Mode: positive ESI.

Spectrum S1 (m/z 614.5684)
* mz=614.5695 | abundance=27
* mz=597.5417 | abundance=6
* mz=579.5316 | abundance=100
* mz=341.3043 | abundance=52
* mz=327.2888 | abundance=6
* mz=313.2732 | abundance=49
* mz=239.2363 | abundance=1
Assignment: Level 3: DG 16:0_18:0 | C37H72O5 | [M+NH4]+. tR 507 s.
Fragment ions: 313.2732: C19H37O3+; 327.2888: C20H39O3+; 341.3043: C21H41O3+; 579.5316: C37H71O4+ (loss of H2O + NH3); 597.5417: C37H73O5+ (loss of NH3); 614.5695: precursor

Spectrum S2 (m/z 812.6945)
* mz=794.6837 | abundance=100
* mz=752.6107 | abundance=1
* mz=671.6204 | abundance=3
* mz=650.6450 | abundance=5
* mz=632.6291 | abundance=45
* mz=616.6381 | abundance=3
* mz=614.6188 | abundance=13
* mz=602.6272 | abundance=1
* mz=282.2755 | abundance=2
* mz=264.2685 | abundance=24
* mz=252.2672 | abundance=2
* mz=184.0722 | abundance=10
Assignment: C48H94NO8+; most likely C48H93NO8 as [M+H]+. No structure assigned. Class: Sphingolipids. Estimated probability 1.00. tR 509 s.
Fragment ions: 264.2685: C18H34N+; 632.6291: C46H80+•; 650.6450: C42H84NO3+ (loss of C6H10O5); 794.6837: C48H92NO7+ (loss of H2O)

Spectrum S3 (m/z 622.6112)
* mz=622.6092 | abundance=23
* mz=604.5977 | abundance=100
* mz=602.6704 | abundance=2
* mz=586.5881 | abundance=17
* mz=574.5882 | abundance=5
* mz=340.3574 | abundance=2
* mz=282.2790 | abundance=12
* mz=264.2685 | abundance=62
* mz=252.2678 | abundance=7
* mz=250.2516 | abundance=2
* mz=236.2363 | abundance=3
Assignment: Level 3: Cer 18:1;O2/22:0 | C40H79NO3 | [M+H]+. tR 511 s.
Fragment ions: 252.2678: C17H34N+; 264.2685: C18H34N+; 282.2790: C18H36NO+; 622.6092: precursor

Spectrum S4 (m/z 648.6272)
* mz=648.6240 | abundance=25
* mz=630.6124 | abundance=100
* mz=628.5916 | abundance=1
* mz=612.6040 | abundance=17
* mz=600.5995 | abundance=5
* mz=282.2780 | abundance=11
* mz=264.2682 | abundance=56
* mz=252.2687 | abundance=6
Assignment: Lipid: Cer 18:1;O2/24:1 (C42H81NO3, [M+H]+). tR 511 s.
Fragment ions: 252.2687: C17H34N+; 264.2682: C18H34N+; 282.2780: C18H36NO+; 648.6240: precursor

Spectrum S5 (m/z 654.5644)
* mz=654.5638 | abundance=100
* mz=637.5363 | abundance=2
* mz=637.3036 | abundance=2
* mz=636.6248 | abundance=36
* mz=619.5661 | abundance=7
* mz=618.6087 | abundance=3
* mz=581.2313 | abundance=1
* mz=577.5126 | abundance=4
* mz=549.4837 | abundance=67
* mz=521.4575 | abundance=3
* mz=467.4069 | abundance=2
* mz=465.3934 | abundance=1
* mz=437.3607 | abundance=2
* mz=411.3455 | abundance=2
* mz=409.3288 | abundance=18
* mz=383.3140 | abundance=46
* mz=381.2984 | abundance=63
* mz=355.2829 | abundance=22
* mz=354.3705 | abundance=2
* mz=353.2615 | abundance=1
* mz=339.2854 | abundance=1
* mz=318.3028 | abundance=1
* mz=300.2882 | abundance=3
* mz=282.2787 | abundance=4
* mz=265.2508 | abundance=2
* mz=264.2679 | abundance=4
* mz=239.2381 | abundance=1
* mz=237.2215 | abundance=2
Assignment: Lipid: TG 36:1 (C39H72O6, [M+NH4]+). tR 511 s.
Fragment ions: 264.2679: C18H34N+; 282.2787: C18H36NO+; 300.2882: C18H38NO2+; 355.2829: C21H39O4+; 381.2984: C23H41O4+; 383.3140: C23H43O4+; 521.4575: C33H61O4+ (loss of C6H15NO2); 654.5638: precursor

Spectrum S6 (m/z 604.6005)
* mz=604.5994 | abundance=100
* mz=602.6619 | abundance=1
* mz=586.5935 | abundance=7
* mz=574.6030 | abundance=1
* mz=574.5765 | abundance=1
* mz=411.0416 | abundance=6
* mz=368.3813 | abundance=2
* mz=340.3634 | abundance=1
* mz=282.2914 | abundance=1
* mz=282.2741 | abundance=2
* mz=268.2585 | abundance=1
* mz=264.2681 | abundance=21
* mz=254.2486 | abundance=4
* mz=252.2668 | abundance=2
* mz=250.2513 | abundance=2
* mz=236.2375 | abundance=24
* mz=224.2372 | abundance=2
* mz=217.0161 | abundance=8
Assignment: Ion formula C40H78NO2+; adduct and structure open. Class: Sphingolipids. Estimated probability 0.99. tR 514 s.
Fragment ions: 224.2372: C15H30N+; 236.2375: C16H30N+; 254.2486: C16H32NO+; 264.2681: C18H34N+; 586.5935: C40H76NO+ (loss of H2O); 604.5994: precursor

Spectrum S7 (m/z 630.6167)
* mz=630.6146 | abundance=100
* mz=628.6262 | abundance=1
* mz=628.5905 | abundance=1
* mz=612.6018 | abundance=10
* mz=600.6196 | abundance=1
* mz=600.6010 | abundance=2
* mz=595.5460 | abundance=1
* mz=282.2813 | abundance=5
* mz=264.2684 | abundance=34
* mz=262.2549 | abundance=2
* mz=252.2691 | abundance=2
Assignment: Ion formula C42H80NO2+; adduct and structure open. Class: Sphingolipids. Estimated probability 1.00. tR 514 s.
Fragment ions: 252.2691: C17H34N+; 262.2549: C18H32N+; 264.2684: C18H34N+; 282.2813: C18H36NO+; 630.6146: precursor

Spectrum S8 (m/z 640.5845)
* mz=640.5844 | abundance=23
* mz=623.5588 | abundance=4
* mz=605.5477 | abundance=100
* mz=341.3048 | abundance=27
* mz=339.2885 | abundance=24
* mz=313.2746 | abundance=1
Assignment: DG 18:0_18:1, C39H74O5, [M+NH4]+; diacylglycerol by its class-specific fragments. tR 514 s.
Fragment ions: 339.2885: C21H39O3+; 341.3048: C21H41O3+; 605.5477: C39H73O4+ (loss of H2O + NH3); 623.5588: C39H75O5+ (loss of NH3); 640.5844: precursor

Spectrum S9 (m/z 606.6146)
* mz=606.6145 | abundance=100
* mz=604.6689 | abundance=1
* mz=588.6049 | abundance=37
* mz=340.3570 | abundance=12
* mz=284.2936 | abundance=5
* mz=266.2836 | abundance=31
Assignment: Ion formula C40H80NO2+; adduct and structure open. Class: Sphingolipids. Estimated probability 1.00. tR 519 s.
Fragment ions: 266.2836: C18H36N+; 284.2936: C18H38NO+; 340.3570: C22H46NO+; 588.6049: C40H78NO+ (loss of H2O); 606.6145: precursor

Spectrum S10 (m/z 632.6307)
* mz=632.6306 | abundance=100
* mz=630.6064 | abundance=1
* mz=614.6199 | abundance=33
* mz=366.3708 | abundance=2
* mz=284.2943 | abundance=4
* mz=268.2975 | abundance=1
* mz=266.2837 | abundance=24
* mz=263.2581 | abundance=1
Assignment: Ion formula C42H82NO2+; adduct and structure open. Estimated probability 1.00. tR 519 s.
Fragment ions: 266.2837: C18H36N+; 284.2943: C18H38NO+; 614.6199: C42H80NO+ (loss of H2O); 632.6306: precursor

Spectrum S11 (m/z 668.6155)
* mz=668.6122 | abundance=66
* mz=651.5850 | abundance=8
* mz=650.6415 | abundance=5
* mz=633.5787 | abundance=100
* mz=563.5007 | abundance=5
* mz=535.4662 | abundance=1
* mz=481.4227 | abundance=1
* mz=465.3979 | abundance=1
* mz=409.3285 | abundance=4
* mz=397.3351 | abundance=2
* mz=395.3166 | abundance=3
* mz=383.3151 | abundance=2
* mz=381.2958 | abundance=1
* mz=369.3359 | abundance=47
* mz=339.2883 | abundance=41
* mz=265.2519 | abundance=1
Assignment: DG 18:1_20:0, C41H78O5, [M+NH4]+; diacylglycerol by its class-specific fragments. tR 519 s.
Fragment ions: 339.2883: C21H39O3+; 369.3359: C23H45O3+; 633.5787: C41H77O4+ (loss of H2O + NH3); 668.6122: precursor

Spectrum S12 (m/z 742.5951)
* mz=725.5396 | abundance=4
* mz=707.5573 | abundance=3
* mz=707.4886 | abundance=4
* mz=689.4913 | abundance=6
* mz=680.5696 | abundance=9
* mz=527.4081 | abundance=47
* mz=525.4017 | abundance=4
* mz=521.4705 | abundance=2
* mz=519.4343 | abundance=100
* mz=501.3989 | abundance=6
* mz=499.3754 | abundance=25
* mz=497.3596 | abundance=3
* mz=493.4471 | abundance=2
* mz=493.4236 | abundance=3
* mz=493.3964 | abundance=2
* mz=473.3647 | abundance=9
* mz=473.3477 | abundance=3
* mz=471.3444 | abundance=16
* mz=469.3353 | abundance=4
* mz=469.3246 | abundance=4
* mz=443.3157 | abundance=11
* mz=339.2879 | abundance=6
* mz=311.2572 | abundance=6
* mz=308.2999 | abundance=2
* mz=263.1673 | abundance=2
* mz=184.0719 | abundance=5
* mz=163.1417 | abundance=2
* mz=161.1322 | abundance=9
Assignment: Unknown. tR 522 s.

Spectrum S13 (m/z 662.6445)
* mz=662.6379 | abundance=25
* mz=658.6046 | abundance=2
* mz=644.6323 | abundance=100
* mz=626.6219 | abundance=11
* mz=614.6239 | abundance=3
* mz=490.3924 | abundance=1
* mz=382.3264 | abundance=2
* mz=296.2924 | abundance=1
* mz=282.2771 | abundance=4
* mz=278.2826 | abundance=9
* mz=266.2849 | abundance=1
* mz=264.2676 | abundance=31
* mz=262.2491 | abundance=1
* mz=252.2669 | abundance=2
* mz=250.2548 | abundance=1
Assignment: Cer 18:1;O2/25:1, C43H83NO3, [M+H]+; ceramide by its class-specific fragments. tR 524 s.
Fragment ions: 264.2676: C18H34N+; 278.2826: C19H36N+; 626.6219: C43H80NO+ (loss of 2 H2O); 644.6323: C43H82NO2+ (loss of H2O)

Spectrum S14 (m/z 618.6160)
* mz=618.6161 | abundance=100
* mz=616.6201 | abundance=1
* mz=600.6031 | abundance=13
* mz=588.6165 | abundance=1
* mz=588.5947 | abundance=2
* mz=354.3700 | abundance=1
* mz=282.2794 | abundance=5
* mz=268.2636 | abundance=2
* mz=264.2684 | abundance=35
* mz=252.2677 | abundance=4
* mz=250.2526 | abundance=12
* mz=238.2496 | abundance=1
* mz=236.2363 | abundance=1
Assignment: Ion formula C41H80NO2+; adduct and structure open. Class: Sphingolipids. Estimated probability 1.00. tR 527 s.
Fragment ions: 250.2526: C17H32N+; 252.2677: C17H34N+; 264.2684: C18H34N+; 268.2636: C17H34NO+; 282.2794: C18H36NO+; 618.6161: precursor

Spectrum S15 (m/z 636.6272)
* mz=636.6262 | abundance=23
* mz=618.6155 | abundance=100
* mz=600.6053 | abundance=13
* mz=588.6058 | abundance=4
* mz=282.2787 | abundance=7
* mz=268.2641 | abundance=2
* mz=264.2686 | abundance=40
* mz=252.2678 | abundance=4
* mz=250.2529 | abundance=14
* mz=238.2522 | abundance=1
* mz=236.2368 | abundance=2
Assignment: [M+H]+ of Cer 41:1;O2, C41H81NO3 (rule-based lipid annotation). Only the total of carbons and double bonds is known. tR 527 s.
Fragment ions: 250.2529: C17H32N+; 264.2686: C18H34N+; 282.2787: C18H36NO+; 600.6053: C41H78NO+ (loss of 2 H2O); 618.6155: C41H80NO2+ (loss of H2O); 636.6262: precursor

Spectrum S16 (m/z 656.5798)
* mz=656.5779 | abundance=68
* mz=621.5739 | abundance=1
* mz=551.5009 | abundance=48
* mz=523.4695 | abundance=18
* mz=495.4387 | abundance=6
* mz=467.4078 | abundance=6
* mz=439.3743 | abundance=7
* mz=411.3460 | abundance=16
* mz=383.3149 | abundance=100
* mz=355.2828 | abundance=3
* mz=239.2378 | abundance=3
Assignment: Level 3: TG 36:0 | C39H74O6 | [M+NH4]+. tR 529 s.
Fragment ions: 383.3149: C23H43O4+; 411.3460: C25H47O4+; 467.4078: C29H55O4+ (loss of C10H23NO2); 495.4387: C31H59O4+ (loss of C8H19NO2); 523.4695: C33H63O4+ (loss of C6H15NO2); 551.5009: C35H67O4+ (loss of C4H11NO2); 656.5779: precursor

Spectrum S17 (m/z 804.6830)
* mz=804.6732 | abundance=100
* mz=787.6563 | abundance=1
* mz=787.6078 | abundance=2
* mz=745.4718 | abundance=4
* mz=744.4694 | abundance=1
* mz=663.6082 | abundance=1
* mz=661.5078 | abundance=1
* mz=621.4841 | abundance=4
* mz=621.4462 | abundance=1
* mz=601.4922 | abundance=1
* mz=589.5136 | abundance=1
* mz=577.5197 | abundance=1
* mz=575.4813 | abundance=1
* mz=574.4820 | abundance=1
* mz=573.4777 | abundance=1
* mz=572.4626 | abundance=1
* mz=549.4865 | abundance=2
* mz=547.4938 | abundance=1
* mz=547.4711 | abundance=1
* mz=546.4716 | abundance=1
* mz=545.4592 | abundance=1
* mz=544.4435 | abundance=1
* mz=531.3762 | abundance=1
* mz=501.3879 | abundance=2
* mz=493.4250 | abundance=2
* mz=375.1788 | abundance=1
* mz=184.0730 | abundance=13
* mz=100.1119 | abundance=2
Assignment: [M+H]+ of PC O-38:0, C46H94NO7P (rule-based lipid annotation). Sum composition; the individual chains are not resolved. tR 530 s.
Fragment ions: 100.1119: C6H14N+; 184.0730: C5H15NO4P+; 575.4813: C33H68O5P+; 621.4841: C34H70O7P+ (loss of C12H25N); 663.6082: C39H84O5P+ (loss of C7H11NO2); 787.6563: C46H92O7P+ (loss of NH3)

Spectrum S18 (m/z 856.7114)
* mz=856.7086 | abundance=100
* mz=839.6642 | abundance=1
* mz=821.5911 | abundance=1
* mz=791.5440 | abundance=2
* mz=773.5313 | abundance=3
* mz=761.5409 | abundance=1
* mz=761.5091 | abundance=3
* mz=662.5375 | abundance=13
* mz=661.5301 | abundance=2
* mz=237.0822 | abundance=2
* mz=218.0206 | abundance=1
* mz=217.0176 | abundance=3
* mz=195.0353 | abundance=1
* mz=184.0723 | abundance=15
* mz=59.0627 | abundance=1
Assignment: [M+H]+ of PC O-42:2, C50H98NO7P (rule-based lipid annotation). tR 530 s.
Fragment ions: 184.0723: C5H15NO4P+; 856.7086: precursor

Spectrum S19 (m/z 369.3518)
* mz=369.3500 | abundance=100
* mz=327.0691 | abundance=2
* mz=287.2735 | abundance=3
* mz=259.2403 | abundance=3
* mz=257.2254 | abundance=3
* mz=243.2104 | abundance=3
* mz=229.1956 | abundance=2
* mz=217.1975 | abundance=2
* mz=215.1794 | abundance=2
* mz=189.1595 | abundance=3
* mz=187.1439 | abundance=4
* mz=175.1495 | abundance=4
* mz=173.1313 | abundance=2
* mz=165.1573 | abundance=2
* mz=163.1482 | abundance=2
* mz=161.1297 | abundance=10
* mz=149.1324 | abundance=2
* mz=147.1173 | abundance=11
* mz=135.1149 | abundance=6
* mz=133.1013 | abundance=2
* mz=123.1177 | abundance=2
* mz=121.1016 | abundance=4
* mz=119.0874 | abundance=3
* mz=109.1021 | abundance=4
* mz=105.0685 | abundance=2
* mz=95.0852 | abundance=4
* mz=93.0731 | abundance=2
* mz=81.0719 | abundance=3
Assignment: Ion formula C27H45+; adduct and structure open. May be an in-source fragment. Estimated probability 1.00. tR 531 s.
Fragment ions: 95.0852: C7H11+; 109.1021: C8H13+; 121.1016: C9H13+; 123.1177: C9H15+; 133.1013: C10H13+; 147.1173: C11H15+; 149.1324: C11H17+; 163.1482: C12H19+; 175.1495: C13H19+ (loss of C14H26); 215.1794: C16H23+ (loss of C11H22); 229.1956: C17H25+ (loss of C10H20); 243.2104: C18H27+ (loss of C9H18); 257.2254: C19H29+ (loss of C8H16); 287.2735: C21H35+ (loss of C6H10); 369.3500: precursor

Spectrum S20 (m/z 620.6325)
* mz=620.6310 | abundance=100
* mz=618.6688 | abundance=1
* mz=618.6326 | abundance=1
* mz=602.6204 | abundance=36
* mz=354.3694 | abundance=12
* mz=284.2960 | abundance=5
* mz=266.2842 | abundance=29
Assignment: Ion formula C41H82NO2+; adduct and structure open. Class: Sphingolipids. Estimated probability 1.00. tR 531 s.
Structure candidates for C41H81NO2 [M+H]+, most likely first: CCCCCCCCCCCCCC=CC(O)C(C)NC(=O)CCCCCCCCCCCCCCCCCCCCCC (in silico), p=21%; other, p=79%
Fragment ions: 266.2842: C18H36N+; 284.2960: C18H38NO+; 602.6204: C41H80NO+ (loss of H2O); 620.6310: precursor

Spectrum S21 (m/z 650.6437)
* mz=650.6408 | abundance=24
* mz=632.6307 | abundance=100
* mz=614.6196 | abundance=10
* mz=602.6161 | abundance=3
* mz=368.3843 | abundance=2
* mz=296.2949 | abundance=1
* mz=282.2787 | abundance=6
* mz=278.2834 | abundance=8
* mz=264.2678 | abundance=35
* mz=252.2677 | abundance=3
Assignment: Head-group and chain ions give ceramide: Cer 18:1;O2/24:0, C42H83NO3, [M+H]+. Double-bond positions are not determined. tR 534 s.
Fragment ions: 264.2678: C18H34N+; 278.2834: C19H36N+; 282.2787: C18H36NO+; 632.6307: C42H82NO2+ (loss of H2O); 650.6408: precursor

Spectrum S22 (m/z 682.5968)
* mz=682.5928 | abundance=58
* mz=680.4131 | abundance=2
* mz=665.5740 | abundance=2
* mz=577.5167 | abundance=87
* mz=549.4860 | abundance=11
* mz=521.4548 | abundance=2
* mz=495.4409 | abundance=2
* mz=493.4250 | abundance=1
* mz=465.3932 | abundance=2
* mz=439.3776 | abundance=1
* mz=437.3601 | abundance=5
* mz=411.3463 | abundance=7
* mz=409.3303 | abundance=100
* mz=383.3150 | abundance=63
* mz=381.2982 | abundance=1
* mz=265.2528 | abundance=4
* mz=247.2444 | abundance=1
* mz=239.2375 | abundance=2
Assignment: Level 3: TG 38:1 | C41H76O6 | [M+NH4]+. Only the total of carbons and double bonds is known. tR 534 s.
Fragment ions: 383.3150: C23H43O4+; 409.3303: C25H45O4+; 411.3463: C25H47O4+; 437.3601: C27H49O4+; 549.4860: C35H65O4+ (loss of C6H15NO2); 577.5167: C37H69O4+ (loss of C4H11NO2); 682.5928: precursor

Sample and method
Sample origin: Homo sapiens
Sample: time: baseline before first ECT; clinical group: treatment-resistant depression; material: blood plasma; method: QTOF positive mode; treatment: electroconvulsive therapy
Dataset: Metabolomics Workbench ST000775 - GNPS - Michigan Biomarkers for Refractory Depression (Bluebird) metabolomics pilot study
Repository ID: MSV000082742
